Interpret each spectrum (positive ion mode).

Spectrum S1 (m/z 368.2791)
  167.0702|100 <C9H11O3+>
  168.0734|4
  181.0858|2
  191.1065|5 <C12H15O2+>
  205.1949|5 <C15H25+>
  233.1898|7 <C16H25O+>
  261.2212|6 <C18H29O+>
  263.2368|11 <C18H31O+>
  271.2054|3
  289.2159|29 <C19H29O2+ (C2H9NO2 lost)>
  290.2193|3
  307.2265|42 <C19H31O3+ (C2H7NO lost)>
  308.2299|6
  350.2688|5 <C21H36NO3+ (H2O lost)>
  368.2793|9 <C21H38NO4+ (precursor)>
Assignment: Ion formula C21H38NO4+; adduct and structure open. Observed at 415 s.

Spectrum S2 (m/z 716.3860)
  100.0756|63 <C5H10NO+>
  111.1167|3
  123.0414|3
  123.0803|3
  128.0705|6 <C6H10NO2+>
  145.0971|46 <C6H13N2O2+>
  153.1637|7 <C11H21+>
  171.0763|67 <C7H11N2O3+>
  181.1585|13 <C12H21O+>
  215.1388|3
  219.0764|3
  220.0606|5
  280.2268|3
  307.2377|7 <C18H31N2O2+>
  325.2484|100 <C18H33N2O3+>
  326.2516|11
  343.2592|5 <C18H35N2O4+>
  346.1393|8 <C17H20N3O5+>
  364.1502|4
  374.1349|8 <C18H20N3O6+>
  392.1451|31
  393.1484|4
Assignment: C36H54N5O10+; most likely C36H53N5O10 as [M+H]+. No structure assigned. Class: Carboxylic acids and derivatives. Observed at 445 s.
Candidates for C36H53N5O10 [M+H]+, with the chance of each: amamistatin B, CCCCCCCC(OC(=O)C(CCCCN(O)C=O)NC(=O)c1nc(-c2ccccc2O)oc1C)C(C)(C)C(=O)NC1CCCCN(O)C1=O: 30%; not listed: 70%

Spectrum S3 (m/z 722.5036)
  113.0596|4 <C6H9O2+>
  121.0649|14 <C8H9O+>
  123.0804|9 <C8H11O+>
  130.0861|5
  131.0702|14 <C6H11O3+>
  133.0858|100 <C6H13O3+>
  147.0803|8 <C10H11O+>
  149.0961|5 <C10H13O+>
  163.1115|5 <C11H15O+>
  165.0909|14 <C10H13O2+>
  167.1065|4 <C10H15O2+>
  175.0962|9 <C8H15O4+>
  177.1120|28 <C8H17O4+>
  191.1065|6 <C12H15O2+>
  193.1222|6 <C12H17O2+>
  247.2054|34 <C17H27O+>
  273.2206|5 <C19H29O+>
  289.2524|6 <C20H33O+>
  291.2317|65 <C19H31O2+>
  292.2342|6
  335.2576|5 <C21H35O3+>
  580.5374|6
Assignment: Ion formula C37H72NO12+; adduct and structure open. Class: Phenol ethers. Observed at 457 s.

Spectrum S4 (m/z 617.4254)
  101.0597|6
  109.0647|6
  109.1012|8
  121.0648|24 <C8H9O+>
  123.0416|10
  123.0803|15
  130.0862|6
  131.0703|8
  133.0858|100 <C6H13O3+>
  147.0803|16 <C10H11O+>
  163.1118|8
  165.0910|27 <C10H13O2+>
  177.1124|17 <C8H17O4+>
  191.1061|7
  193.1222|7
  209.1169|10
  211.1324|6 <C12H19O3+>
  247.2054|38 <C17H27O+>
  273.2214|6 <C19H29O+>
  291.2317|66 <C19H31O2+>
  292.2354|8
  452.2798|9
Assignment: Tentative: Nonoxynol-9 (C33H60O10, [M+H]+), CCCCCCCCCc1ccc(OCCOCCOCCOCCOCCOCCOCCOCCOCCO)cc1, or a close isomer. (Phenol ethers). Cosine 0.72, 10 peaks. Observed at 461 s.

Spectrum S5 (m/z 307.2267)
  121.1011|2
  123.0803|2
  167.0702|100 <C9H11O3+>
  168.0735|4
  191.1065|5 <C12H15O2+>
  205.1950|3
  233.1898|6 <C16H25O+ (C3H6O2 lost)>
  261.2211|4
  263.2368|7 <C18H31O+ (CO2 lost)>
  271.2053|2
  289.2159|17 <C19H29O2+ (H2O lost)>
  307.2262|14 <C19H31O3+ (precursor)>
Assignment: Ion formula C19H31O3+; adduct and structure open. Observed at 489 s.

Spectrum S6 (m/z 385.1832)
  109.1013|17 <C8H13+>
  111.1168|11 <C8H15+>
  123.0416|49 <C5H8NaO2+>
  123.1167|10 <C9H15+>
  135.1169|16 <C10H15+>
  137.0573|48 <C6H10NaO2+>
  138.0650|9
  149.1325|12 <C11H17+>
  179.1044|9 <C9H16NaO2+>
  181.0834|18 <C8H14NaO3+>
  183.0626|22 <C7H12NaO4+>
  195.0989|10 <C9H16NaO3+>
  197.0783|21 <C8H14NaO4+>
  237.1097|13 <C11H18NaO4+>
  255.1202|100 <C11H20NaO5+>
  303.3044|31
  311.1465|12 <C14H24NaO6+ (C3H6O2 lost)>
  321.3150|31
  322.3188|18
  338.3414|70
  339.3450|30
  385.1835|43 <C17H30NaO8+ (precursor)>
Assignment: C17H30NaO8+; most likely C17H30O8 as [M+Na]+. No structure assigned. Observed at 508 s.

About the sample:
Organism or sample type: Streptomyces sp.
MS platform: Q Exactive
Study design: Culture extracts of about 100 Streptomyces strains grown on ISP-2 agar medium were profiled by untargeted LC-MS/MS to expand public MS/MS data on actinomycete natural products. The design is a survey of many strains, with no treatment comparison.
Extract: methanol
Medium: ISP-2 agar
Material: culture extract
Method: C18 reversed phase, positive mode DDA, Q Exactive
Time: 14 days
Title: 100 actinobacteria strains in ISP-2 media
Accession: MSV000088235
